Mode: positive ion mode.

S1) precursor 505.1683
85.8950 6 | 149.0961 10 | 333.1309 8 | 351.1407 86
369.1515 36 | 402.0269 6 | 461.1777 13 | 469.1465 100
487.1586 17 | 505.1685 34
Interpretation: Likely formula C23H30O11 ([M+Na]+, ion C23H30NaO11+). Class: Saccharolipids. RT = 5.4 min.
Annotated peaks: 149.0961 C10H13O+; 333.1309 C16H22NaO6+; 351.1407 C16H24NaO7+; 369.1515 C16H26NaO8+; 461.1777 C22H30NaO9+ loss of CO2; 487.1586 C23H28NaO10+ loss of H2O; 505.1685 C23H30NaO11+ (precursor)
Possible structures for C23H30O11 [M+Na]+ (probability): CC(C)(O)C1CC=C(C(=O)OCC2OC(Oc3ccc(O)c(C(=O)O)c3)C(O)C(O)C2O)CC1 (in silico) (0.12); CC(C)(O)C1CC=C(C(=O)OCC2OC(Oc3ccc(C(=O)O)c(O)c3)C(O)C(O)C2O)CC1 (in silico) (0.05); something else (0.83)

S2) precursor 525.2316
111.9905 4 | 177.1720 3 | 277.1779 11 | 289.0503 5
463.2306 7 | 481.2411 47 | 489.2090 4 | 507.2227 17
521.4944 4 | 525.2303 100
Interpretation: Likely formula C24H38O11 ([M+Na]+, ion C24H38NaO11+). RT = 5.4 min.
Annotated peaks: 277.1779 C15H26NaO3+; 463.2306 C23H36NaO8+ loss of CH2O3; 481.2411 C23H38NaO9+ loss of CO2; 507.2227 C24H36NaO10+ loss of H2O; 525.2303 C24H38NaO11+ (precursor)

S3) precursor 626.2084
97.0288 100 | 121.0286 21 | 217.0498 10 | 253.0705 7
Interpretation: Likely formula C28H32O15 ([M+NH4]+, ion C28H36NO15+). RT = 5.5 min.
Annotated peaks: 97.0288 C5H5O2+; 121.0286 C7H5O2+; 217.0498 C12H9O4+; 253.0705 C12H13O6+
Possible structures for C28H32O15 [M+NH4]+ (probability): O=C(O)CC(=O)OCC1OC(OCc2ccccc2)C(OC2OCC(O)(COC(=O)c3ccc(O)cc3)C2O)C(O)C1O (in silico) (0.15); something else (0.85)

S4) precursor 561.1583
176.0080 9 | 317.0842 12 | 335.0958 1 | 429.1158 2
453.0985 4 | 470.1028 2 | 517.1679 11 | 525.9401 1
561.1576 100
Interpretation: Likely formula C25H30O13 ([M+Na]+, ion C25H30NaO13+). RT = 5.5 min.
Annotated peaks: 176.0080 C7H5NaO4+•; 317.0842 C11H18NaO9+; 429.1158 C20H22NaO9+; 453.0985 C18H22NaO12+; 470.1028 C18H23NaO13+•; 517.1679 C24H30NaO11+ loss of CO2; 561.1576 C25H30NaO13+ (precursor)
Possible structures for C25H30O13 [M+Na]+ (probability): O=C(OCc1ccccc1)c1c(O)cccc1OC1OC(COC2OCC(O)(CO)C2O)C(O)C(O)C1O (0.06); O=C(OCc1ccccc1)c1c(O)cccc1OC1OC(CO)C(O)C(O)C1OC1OCC(O)(CO)C1O (0.04); something else (0.90)

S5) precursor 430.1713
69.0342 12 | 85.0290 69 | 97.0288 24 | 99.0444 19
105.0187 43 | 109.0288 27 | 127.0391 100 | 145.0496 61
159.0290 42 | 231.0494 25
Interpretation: Likely formula C19H24O10 ([M+NH4]+, ion C19H28NO10+). RT = 5.5 min.
Annotated peaks: 69.0342 C4H5O+; 85.0290 C4H5O2+; 97.0288 C5H5O2+; 99.0444 C5H7O2+; 105.0187 C3H5O4+; 109.0288 C6H5O2+; 127.0391 C6H7O3+; 145.0496 C6H9O4+; 159.0290 C6H7O5+; 231.0494 C9H11O7+
Possible structures for C19H24O10 [M+NH4]+ (probability): C=CCc1ccc(OC2OC(COC(=O)CC(=O)O)C(O)C(O)C2O)c(OC)c1 (0.26); something else (0.74)

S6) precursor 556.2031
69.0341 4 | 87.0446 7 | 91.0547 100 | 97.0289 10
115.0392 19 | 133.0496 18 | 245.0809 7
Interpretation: Likely formula C25H30O13 ([M+NH4]+, ion C25H34NO13+). RT = 5.5 min.
Annotated peaks: 69.0341 C4H5O+; 87.0446 C4H7O2+; 91.0547 C7H7+; 97.0289 C5H5O2+; 115.0392 C5H7O3+; 133.0496 C5H9O4+; 245.0809 C14H13O4+
Possible structures for C25H30O13 [M+NH4]+ (probability): O=C(OCc1ccccc1)c1cc(O)ccc1OC1OC(COC2OCC(O)C(O)C2O)C(O)C(O)C1O (in silico) (0.08); O=C(OCc1ccccc1)c1c(O)cccc1OC1OC(COC2OCC(O)C(O)C2O)C(O)C(O)C1O (in silico) (0.05); O=C(OCc1ccccc1)c1ccc(OC2OC(COC3OCC(O)C(O)C3O)C(O)C(O)C2O)cc1O (0.04); something else (0.83)

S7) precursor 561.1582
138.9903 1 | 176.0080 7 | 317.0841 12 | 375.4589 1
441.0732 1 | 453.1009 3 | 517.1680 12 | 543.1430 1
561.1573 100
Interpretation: Likely formula C25H30O13 ([M+Na]+, ion C25H30NaO13+). RT = 5.5 min.
Annotated peaks: 176.0080 C7H5NaO4+•; 317.0841 C11H18NaO9+; 517.1680 C24H30NaO11+ loss of CO2; 561.1573 C25H30NaO13+ (precursor)
Possible structures for C25H30O13 [M+Na]+ (probability): O=C(OCc1ccccc1)c1c(O)cccc1OC1OC(COC2OCC(O)(CO)C2O)C(O)C(O)C1O (0.06); O=C(OCc1ccccc1)c1c(O)cccc1OC1OC(CO)C(O)C(O)C1OC1OCC(O)(CO)C1O (0.04); something else (0.90)

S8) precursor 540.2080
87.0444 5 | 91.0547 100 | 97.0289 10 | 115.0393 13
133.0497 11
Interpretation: Likely formula C25H30O12 ([M+NH4]+, ion C25H34NO12+). RT = 5.5 min.
Annotated peaks: 87.0444 C4H7O2+; 91.0547 C7H7+; 97.0289 C5H5O2+; 115.0393 C5H7O3+; 133.0497 C5H9O4+

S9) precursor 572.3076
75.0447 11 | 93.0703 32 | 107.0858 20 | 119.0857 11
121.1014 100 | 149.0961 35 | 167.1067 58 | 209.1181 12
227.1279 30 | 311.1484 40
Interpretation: Likely formula C28H42O11 ([M+NH4]+, ion C28H46NO11+). RT = 5.6 min.
Annotated peaks: 75.0447 C3H7O2+; 93.0703 C7H9+; 107.0858 C8H11+; 119.0857 C9H11+; 121.1014 C9H13+; 149.0961 C10H13O+; 167.1067 C10H15O2+; 209.1181 C12H17O3+; 227.1279 C12H19O4+; 311.1484 C16H23O6+

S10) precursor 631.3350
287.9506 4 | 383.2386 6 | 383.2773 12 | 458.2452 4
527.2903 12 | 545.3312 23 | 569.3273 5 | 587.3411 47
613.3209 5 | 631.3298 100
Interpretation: No confident match or formula. RT = 5.6 min

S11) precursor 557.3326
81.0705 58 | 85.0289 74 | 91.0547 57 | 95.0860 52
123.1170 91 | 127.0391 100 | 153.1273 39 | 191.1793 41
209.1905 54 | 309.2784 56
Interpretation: Ion formula C29H49O10+; adduct and structure open. Class: Prenol lipids. RT = 5.6 min.
Annotated peaks: 81.0705 C6H9+; 85.0289 C4H5O2+; 91.0547 C7H7+; 95.0860 C7H11+; 123.1170 C9H15+; 127.0391 C6H7O3+; 153.1273 C10H17O+; 191.1793 C14H23+; 209.1905 C14H25O+; 309.2784 C20H37O2+

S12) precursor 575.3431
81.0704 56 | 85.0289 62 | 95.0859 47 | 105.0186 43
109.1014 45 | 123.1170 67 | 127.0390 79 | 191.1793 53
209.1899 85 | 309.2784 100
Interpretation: Ion formula C29H51O11+; adduct and structure open. Class: Prenol lipids. RT = 5.6 min.
Annotated peaks: 81.0704 C6H9+; 85.0289 C4H5O2+; 95.0859 C7H11+; 105.0186 C3H5O4+; 109.1014 C8H13+; 123.1170 C9H15+; 127.0390 C6H7O3+; 191.1793 C14H23+; 209.1899 C14H25O+; 309.2784 C20H37O2+

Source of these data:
Organism or sample type: Salvia apiana
Mass spectrometer: Orbitrap Fusion
Setting: botanical garden, adult live plants
Material: leaf
Dataset: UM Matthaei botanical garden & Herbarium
